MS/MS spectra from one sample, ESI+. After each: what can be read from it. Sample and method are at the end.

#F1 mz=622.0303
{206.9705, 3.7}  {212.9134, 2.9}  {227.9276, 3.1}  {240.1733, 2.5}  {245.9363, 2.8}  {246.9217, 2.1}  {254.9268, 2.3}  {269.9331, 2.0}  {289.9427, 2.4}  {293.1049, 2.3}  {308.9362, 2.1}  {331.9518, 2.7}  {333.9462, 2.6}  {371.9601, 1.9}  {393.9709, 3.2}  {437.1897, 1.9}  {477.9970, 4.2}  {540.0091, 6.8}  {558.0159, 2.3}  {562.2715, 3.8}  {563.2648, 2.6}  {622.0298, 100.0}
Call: No confident match or formula. Elutes at 6.3 min.

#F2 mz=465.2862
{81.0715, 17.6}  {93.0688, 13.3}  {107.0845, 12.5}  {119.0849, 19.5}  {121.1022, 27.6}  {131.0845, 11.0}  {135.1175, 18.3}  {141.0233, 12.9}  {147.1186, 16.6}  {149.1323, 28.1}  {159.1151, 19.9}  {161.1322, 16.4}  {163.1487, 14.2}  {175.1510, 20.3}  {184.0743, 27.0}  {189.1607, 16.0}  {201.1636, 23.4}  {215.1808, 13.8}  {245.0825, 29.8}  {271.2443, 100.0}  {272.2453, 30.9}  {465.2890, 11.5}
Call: Composition C26H41O7+; not identified further. Elutes at 5.9 min.
Peaks: 465.2890 C26H41O7+ precursor; 271.2443 C20H31+; 245.0825 C14H13O4+; 215.1808 C16H23+; 201.1636 C15H21+; 184.0743 C9H12O4+•; 163.1487 C12H19+; 161.1322 C12H17+; 149.1323 C11H17+; 135.1175 C10H15+; 121.1022 C9H13+

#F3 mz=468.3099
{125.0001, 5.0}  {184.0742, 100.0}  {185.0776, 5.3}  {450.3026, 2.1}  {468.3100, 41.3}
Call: Composition C22H47NO7P+; not identified further. Class: Glycerophospholipids. Elutes at 6.3 min.
Peaks: 468.3100 C22H47NO7P+ precursor; 184.0742 C5H15NO4P+; 125.0001 C2H6O4P+

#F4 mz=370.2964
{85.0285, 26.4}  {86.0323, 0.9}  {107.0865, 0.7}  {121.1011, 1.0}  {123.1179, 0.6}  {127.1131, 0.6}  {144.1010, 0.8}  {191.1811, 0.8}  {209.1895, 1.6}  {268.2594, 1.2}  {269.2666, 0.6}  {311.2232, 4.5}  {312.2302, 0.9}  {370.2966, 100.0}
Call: Lipid: CAR 14:1 (C21H39NO4, [M+H]+). Elutes at 6.3 min.
Peaks: 370.2966 C21H40NO4+ precursor; 311.2232 C18H31O4+ (loss of C3H9N); 85.0285 C4H5O2+

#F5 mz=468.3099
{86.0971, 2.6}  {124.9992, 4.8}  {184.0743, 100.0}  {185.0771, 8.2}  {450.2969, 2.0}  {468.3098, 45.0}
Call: Composition C22H47NO7P+; not identified further. Class: Glycerophospholipids. Elutes at 6.3 min.
Peaks: 468.3098 C22H47NO7P+ precursor; 184.0743 C5H15NO4P+

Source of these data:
Species: Homo sapiens
Mass spectrometer: maXis 4G
Preparation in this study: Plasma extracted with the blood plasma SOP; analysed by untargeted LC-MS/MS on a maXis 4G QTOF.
Clinical group: liver cirrhosis
Material: blood plasma
Project: Nobel twin study blood plasma
